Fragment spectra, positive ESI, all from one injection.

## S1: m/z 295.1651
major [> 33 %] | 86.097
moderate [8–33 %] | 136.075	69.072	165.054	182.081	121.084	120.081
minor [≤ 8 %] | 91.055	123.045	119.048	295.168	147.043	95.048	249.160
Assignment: Ion formula C15H23N2O4+; adduct and structure open. Eluted at 2.7 min.
Peak formulas, by exact mass: 295.168: C15H23N2O4+ (precursor); 182.081: C9H12NO3+; 165.054: C9H9O3+; 136.075: C8H10NO+; 123.045: C7H7O2+; 120.081: C8H10N+; 91.055: C7H7+; 86.097: C5H12N+

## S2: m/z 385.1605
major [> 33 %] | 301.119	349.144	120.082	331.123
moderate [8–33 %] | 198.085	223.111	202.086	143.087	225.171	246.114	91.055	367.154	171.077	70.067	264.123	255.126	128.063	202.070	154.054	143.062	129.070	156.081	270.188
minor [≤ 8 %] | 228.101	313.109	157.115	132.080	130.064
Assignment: Ion C17H25N2O8+, likely [M+H]+ of C17H24N2O8; structure open. Eluted at 2.3 min.
Peak formulas, by exact mass: 301.119: C16H17N2O4+; 264.123: C14H18NO4+; 255.126: C16H17NO2+•; 246.114: C14H16NO3+; 223.111: C16H15O+; 202.086: C12H12NO2+; 171.077: C7H11N2O3+; 156.081: C11H10N+; 129.070: C10H9+; 120.082: C8H10N+; 91.055: C7H7+
Ranked candidates for C17H24N2O8 [M+H]+: O=C(O)CNC(=O)C(Cc1ccccc1)NCC(=O)C(O)C(O)C(O)CO (in silico) 7%; O=C(O)CNC(=O)C(Cc1ccccc1)NCC1(O)OC(CO)C(O)C1O (in silico) 3%; other 90%

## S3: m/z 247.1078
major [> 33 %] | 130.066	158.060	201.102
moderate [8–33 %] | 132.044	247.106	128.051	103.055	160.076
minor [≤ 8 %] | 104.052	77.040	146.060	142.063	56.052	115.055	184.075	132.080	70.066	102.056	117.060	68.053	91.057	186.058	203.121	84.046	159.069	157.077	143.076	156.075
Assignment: Ion C13H15N2O3+, likely [M+H]+ of C13H14N2O3; structure open. Eluted at 2.2 min.
Peak formulas, by exact mass: 247.106: C13H15N2O3+ (precursor); 201.102: C12H13N2O+; 160.076: C10H10NO+; 158.060: C10H8NO+; 146.060: C9H8NO+; 132.080: C9H10N+; 132.044: C8H6NO+; 130.066: C9H8N+; 128.051: C9H6N+; 103.055: C8H7+; 70.066: C4H8N+
Ranked candidates for C13H14N2O3 [M+H]+: CC1NC(C(=O)O)CC12C(=O)Nc1ccccc12 (in silico) 10%; CC1NC(C)C2(OC1=O)C(=O)Nc1ccccc12 (in silico) 3%; other 87%

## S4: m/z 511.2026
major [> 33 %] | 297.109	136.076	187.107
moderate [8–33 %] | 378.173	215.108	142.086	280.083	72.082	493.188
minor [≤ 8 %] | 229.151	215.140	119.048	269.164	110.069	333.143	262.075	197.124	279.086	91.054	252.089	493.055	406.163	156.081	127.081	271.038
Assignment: Ion C22H31N4O10+, likely [M+H]+ of C22H30N4O10; structure open. Eluted at 2.3 min.
Peak formulas, by exact mass: 297.109: C13H17N2O6+; 280.083: C13H14NO6+; 269.164: C17H21N2O+; 215.140: C10H19N2O3+; 215.108: C14H15O2+; 197.124: C5H17N4O4+; 187.107: C8H15N2O3+; 142.086: C7H12NO2+; 136.076: C8H10NO+; 72.082: C4H10N+
Ranked candidates for C22H30N4O10 [M+H]+: CC(C)C(NC(=O)C(N)CC(=O)O)C(=O)NC(Cc1ccc(O)cc1)C(=O)NC(CC(=O)O)C(=O)O (in silico) 13%; other 87%

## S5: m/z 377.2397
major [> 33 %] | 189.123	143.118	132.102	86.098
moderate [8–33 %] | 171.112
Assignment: Ion formula C16H33N4O6+; adduct and structure open. Eluted at 2.4 min.
Peak formulas, by exact mass: 189.123: C8H17N2O3+; 143.118: C7H15N2O+; 132.102: C6H14NO2+

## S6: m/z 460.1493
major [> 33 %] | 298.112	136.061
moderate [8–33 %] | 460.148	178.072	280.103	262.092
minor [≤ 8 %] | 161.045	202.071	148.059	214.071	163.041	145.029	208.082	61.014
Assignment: Ion C17H26N5O8S+, likely [M+H]+ of C17H25N5O8S; structure open. Eluted at 2.2 min.
Peak formulas, by exact mass: 460.148: C17H26N5O8S+ (precursor); 262.092: C10H16NO7+; 161.045: C6H9O5+; 136.061: C4H10NO4+
Ranked candidates for C17H25N5O8S [M+H]+: CSCC1OC(n2cnc3c(NCC(=O)C(O)C(O)C(O)CO)ncnc32)C(O)C1O (in silico) 20%; other 80%

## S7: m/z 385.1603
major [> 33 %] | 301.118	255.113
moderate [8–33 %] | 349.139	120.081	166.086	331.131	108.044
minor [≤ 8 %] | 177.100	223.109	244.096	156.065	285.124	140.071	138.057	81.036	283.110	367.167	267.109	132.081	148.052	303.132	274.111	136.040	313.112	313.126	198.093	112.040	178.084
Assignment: Ion C17H25N2O8+, likely [M+H]+ of C17H24N2O8; structure open. Eluted at 2.7 min.
Peak formulas, by exact mass: 349.139: C17H21N2O6+; 331.131: C17H19N2O5+; 301.118: C16H17N2O4+; 285.124: C16H17N2O3+; 267.109: C10H19O8+; 255.113: C15H15N2O2+; 244.096: C14H14NO3+; 223.109: C11H15N2O3+; 166.086: C9H12NO2+; 140.071: C7H10NO2+; 132.081: C9H10N+; 120.081: C8H10N+; 108.044: C6H6NO+

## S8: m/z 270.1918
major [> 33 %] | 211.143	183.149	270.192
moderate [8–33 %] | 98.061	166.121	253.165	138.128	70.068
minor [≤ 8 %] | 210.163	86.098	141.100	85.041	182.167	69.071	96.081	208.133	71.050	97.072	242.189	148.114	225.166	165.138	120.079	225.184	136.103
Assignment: Ion C12H24N5O2+, likely [M+H]+ of C12H23N5O2; structure open. Eluted at 2.3 min.
Peak formulas, by exact mass: 270.192: C12H24N5O2+ (precursor); 211.143: C9H17N5O+•; 183.149: C10H19N2O+; 166.121: C8H14N4+•; 138.128: C9H16N+; 98.061: C5H8NO+
Ranked candidates for C12H23N5O2 [M+H]+: cyclo(L-Leu-Arg), CC(C)CC1NC(=O)C(CCCNC(=N)N)NC1=O 44%; CCC(C)C1NC(=O)C(CCCNC(=N)N)NC1=O (in silico) 7%; other 49%

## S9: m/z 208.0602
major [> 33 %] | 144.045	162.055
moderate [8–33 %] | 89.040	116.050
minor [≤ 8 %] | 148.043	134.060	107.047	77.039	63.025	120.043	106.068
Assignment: Ion C10H10NO4+, likely [M+H]+ of C10H9NO4; structure open. Eluted at 2.2 min.
Peak formulas, by exact mass: 162.055: C9H8NO2+; 144.045: C9H6NO+; 134.060: C8H8NO+; 116.050: C8H6N+
Ranked candidates for C10H9NO4 [M+H]+: 2-(7-hydroxy-2-oxo-1,3-dihydroindol-3-yl)acetic acid, O=C(O)CC1C(=O)Nc2c(O)cccc21 14%; 2-(6-hydroxy-2-oxo-1,3-dihydroindol-3-yl)acetic acid, O=C(O)CC1C(=O)Nc2cc(O)ccc21 5%; 2-(5-hydroxy-2-oxo-1,3-dihydroindol-3-yl)acetic acid, O=C(O)CC1C(=O)Nc2ccc(O)cc21 (in silico) 3%; other 78%

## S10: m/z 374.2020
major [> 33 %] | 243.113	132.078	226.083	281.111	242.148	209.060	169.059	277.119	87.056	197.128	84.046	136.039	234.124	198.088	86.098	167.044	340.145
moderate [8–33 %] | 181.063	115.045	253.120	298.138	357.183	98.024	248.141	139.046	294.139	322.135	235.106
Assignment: Ion C15H28N5O6+, likely [M+H]+ of C15H27N5O6; structure open. Eluted at 2.3 min.
Peak formulas, by exact mass: 277.119: C14H17N2O4+; 253.120: C12H17N2O4+; 248.141: C13H18N3O2+; 243.113: C14H15N2O2+; 234.124: C12H16N3O2+; 226.083: C9H12N3O4+; 198.088: C8H12N3O3+; 197.128: C10H17N2O2+; 181.063: C11H7N3+•; 136.039: C5H4N4O+•; 98.024: C4H4NO2+; 87.056: C3H7N2O+
Ranked candidates for C15H27N5O6 [M+H]+: Asn-Gln-Ile, CCC(C)C(NC(=O)C(CCC(N)=O)NC(=O)C(N)CC(N)=O)C(=O)O 19%; Asn-Gln-Leu, CC(C)CC(NC(=O)C(CCC(N)=O)NC(=O)C(N)CC(N)=O)C(=O)O 11%; other 70%

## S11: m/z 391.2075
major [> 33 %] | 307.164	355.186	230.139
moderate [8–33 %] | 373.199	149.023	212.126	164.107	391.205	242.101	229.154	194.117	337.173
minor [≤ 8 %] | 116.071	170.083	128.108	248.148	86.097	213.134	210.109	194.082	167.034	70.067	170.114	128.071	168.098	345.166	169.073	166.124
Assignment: Ion C17H31N2O8+, likely [M+H]+ of C17H30N2O8; structure open. Eluted at 2.7 min.
Peak formulas, by exact mass: 391.205: C17H31N2O8+ (precursor); 373.199: C17H29N2O7+; 355.186: C17H27N2O6+; 307.164: C16H23N2O4+; 248.148: C11H22NO5+; 230.139: C11H20NO4+; 229.154: C11H21N2O3+; 164.107: C10H14NO+; 149.023: C8H5O3+; 128.108: C7H14NO+; 116.071: C5H10NO2+; 86.097: C5H12N+
Ranked candidates for C17H30N2O8 [M+H]+: CC(C)CC(NCC(=O)C(O)C(O)C(O)CO)C(=O)N1CCCC1C(=O)O (in silico) 15%; other 85%

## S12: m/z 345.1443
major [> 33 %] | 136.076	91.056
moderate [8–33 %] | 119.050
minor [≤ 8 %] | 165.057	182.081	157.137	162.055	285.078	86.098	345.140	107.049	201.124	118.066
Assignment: [M+H]+ of Tyr-Tyr (C18H20N2O5); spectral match. NC(Cc1ccc(O)cc1)C(O)=NC(Cc1ccc(O)cc1)C(=O)O. Eluted at 2.3 min.
Peak formulas, by exact mass: 182.081: C9H12NO3+; 162.055: C9H8NO2+; 136.076: C8H10NO+ tyrosine immonium; 119.050: C8H7O+; 118.066: C8H8N+; 107.049: C7H7O+ hydroxybenzyl

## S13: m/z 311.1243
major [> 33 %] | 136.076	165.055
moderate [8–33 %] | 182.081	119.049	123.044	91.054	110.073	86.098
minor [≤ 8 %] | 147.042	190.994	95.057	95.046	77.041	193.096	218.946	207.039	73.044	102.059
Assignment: C14H18N2O6, [M+H]+: Glutamyltyrosine or an isomer (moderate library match). NC(CCC(O)=NC(Cc1ccc(O)cc1)C(=O)O)C(=O)O. Eluted at 2.7 min.
Peak formulas, by exact mass: 182.081: C9H12NO3+; 165.055: C9H9O3+; 136.076: C8H10NO+; 123.044: C7H7O2+; 119.049: C8H7O+; 91.054: C7H7+

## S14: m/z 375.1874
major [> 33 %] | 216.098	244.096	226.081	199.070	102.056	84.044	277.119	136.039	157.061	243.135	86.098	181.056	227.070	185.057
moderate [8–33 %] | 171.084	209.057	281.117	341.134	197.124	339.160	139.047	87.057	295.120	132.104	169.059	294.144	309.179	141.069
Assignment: Ion C15H27N4O7+, likely [M+H]+ of C15H26N4O7; structure open. Eluted at 2.7 min.
Peak formulas, by exact mass: 277.119: C14H17N2O4+; 244.096: C14H14NO3+; 243.135: C11H19N2O4+; 216.098: C8H14N3O4+; 197.124: C5H17N4O4+; 185.057: C7H9N2O4+; 157.061: C6H9N2O3+; 141.069: C11H9+; 136.039: C7H6NO2+; 84.044: C4H6NO+

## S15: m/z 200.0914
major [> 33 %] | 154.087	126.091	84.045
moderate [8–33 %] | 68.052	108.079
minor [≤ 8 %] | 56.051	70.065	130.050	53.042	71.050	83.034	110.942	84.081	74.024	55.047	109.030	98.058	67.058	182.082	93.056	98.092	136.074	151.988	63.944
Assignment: Ion formula C9H14NO4+; adduct and structure open. Eluted at 2.2 min.
Peak formulas, by exact mass: 154.087: C8H12NO2+; 130.050: C5H8NO3+; 126.091: C7H12NO+; 84.045: C4H6NO+; 70.065: C4H8N+

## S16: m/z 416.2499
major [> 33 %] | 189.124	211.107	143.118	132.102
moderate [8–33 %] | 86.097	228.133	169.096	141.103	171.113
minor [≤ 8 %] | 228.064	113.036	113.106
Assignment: Ion C18H34N5O6+, likely [M+H]+ of C18H33N5O6; structure open. Eluted at 2.5 min.
Peak formulas, by exact mass: 211.107: C10H15N2O3+; 189.124: C8H17N2O3+; 171.113: C8H15N2O2+; 169.096: C6H11N5O+•; 143.118: C7H15N2O+; 141.103: C7H13N2O+; 132.102: C6H14NO2+; 86.097: C5H12N+

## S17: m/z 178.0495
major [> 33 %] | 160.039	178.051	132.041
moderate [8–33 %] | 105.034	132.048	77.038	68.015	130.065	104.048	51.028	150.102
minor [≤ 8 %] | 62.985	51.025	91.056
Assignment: Ion C9H8NO3+, likely [M+H]+ of C9H7NO3; structure open. Eluted at 2.5 min.
Peak formulas, by exact mass: 178.051: C9H8NO3+ (precursor); 160.039: C9H6NO2+; 105.034: C7H5O+; 77.038: C6H5+
Ranked candidates for C9H7NO3 [M+H]+: 5-Hydroxyindole-2-carboxylic acid, O=C(O)c1cc2cc(O)ccc2[nH]1 18%; isoquinoline-5,6,7-triol, Oc1cc2cnccc2c(O)c1O 5%; other 77%

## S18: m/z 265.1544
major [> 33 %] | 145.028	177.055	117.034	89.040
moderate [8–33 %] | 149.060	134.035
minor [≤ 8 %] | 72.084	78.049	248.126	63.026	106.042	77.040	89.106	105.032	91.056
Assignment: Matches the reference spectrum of Feruloylputrescine. Formula C14H20N2O3, ion [M+H]+, structure COc1cc(C=CC(=O)NCCCCN)ccc1O. Eluted at 2.7 min.
Peak formulas, by exact mass: 177.055: C10H9O3+ feruloyl acylium; 149.060: C9H9O2+ (piece *C=Cc1ccc(O)c(OC)c1); 145.028: C9H5O2+; 117.034: C8H5O+

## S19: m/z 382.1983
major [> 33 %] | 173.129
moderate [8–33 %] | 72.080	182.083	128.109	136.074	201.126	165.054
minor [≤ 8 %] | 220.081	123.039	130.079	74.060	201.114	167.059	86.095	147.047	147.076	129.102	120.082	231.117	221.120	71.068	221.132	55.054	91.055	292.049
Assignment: Ion C18H28N3O6+, likely [M+H]+ of C18H27N3O6; structure open. Eluted at 2.6 min.
Peak formulas, by exact mass: 201.126: C12H15N3+•; 201.114: C10H17O4+; 173.129: C8H17N2O2+; 165.054: C9H9O3+; 147.076: C5H11N2O3+; 129.102: C6H13N2O+; 74.060: C3H8NO+; 72.080: C4H10N+
Ranked candidates for C18H27N3O6 [M+H]+: Thr-Val-Tyr, CC(C)C(NC(=O)C(N)C(C)O)C(=O)NC(Cc1ccc(O)cc1)C(=O)O 50%; other 50%

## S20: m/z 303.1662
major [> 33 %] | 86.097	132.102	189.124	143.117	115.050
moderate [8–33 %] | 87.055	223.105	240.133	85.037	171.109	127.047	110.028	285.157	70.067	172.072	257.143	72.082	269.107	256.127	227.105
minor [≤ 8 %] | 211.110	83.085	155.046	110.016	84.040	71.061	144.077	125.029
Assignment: Ion C12H23N4O5+, likely [M+H]+ of C12H22N4O5; structure open. Eluted at 2.6 min.
Peak formulas, by exact mass: 285.157: C12H21N4O4+; 223.105: C6H15N4O5+; 189.124: C8H17N2O3+; 172.072: C6H10N3O3+; 155.046: C6H7N2O3+; 144.077: C5H10N3O2+; 132.102: C6H14NO2+; 115.050: C4H7N2O2+; 87.055: C3H7N2O+; 86.097: C5H12N+; 71.061: C3H7N2+
Ranked candidates for C12H22N4O5 [M+H]+: CC(C)CC(NC(=O)CNC(=O)CNC(=O)CN)C(=O)O 13%; other 87%

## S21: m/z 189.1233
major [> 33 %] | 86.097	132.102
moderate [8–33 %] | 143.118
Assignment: Ion C8H17N2O3+, likely [M+H]+ of C8H16N2O3; structure open. Eluted at 2.4 min.
Peak formulas, by exact mass: 143.118: C7H15N2O+; 132.102: C6H14NO2+; 86.097: C5H12N+
Ranked candidates for C8H16N2O3 [M+H]+: Gly-Ile, CCC(C)C(NC(=O)CN)C(=O)O 16%; Gly-Leu, CC(C)CC(NC(=O)CN)C(=O)O 12%; other 72%

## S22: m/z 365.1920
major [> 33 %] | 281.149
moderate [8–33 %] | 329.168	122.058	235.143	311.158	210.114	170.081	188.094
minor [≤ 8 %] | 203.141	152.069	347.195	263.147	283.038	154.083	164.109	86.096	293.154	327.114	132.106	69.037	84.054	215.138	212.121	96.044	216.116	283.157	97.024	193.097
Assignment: Ion C15H29N2O8+, likely [M+H]+ of C15H28N2O8; structure open. Eluted at 2.4 min.
Peak formulas, by exact mass: 281.149: C14H21N2O4+; 235.143: C13H19N2O2+; 170.081: C8H12NO3+

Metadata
Source given for the study: vinegar
Instrument: Agilent 5977B,  TripleTOF5600
This injection: material: commercial vinegar
Dataset: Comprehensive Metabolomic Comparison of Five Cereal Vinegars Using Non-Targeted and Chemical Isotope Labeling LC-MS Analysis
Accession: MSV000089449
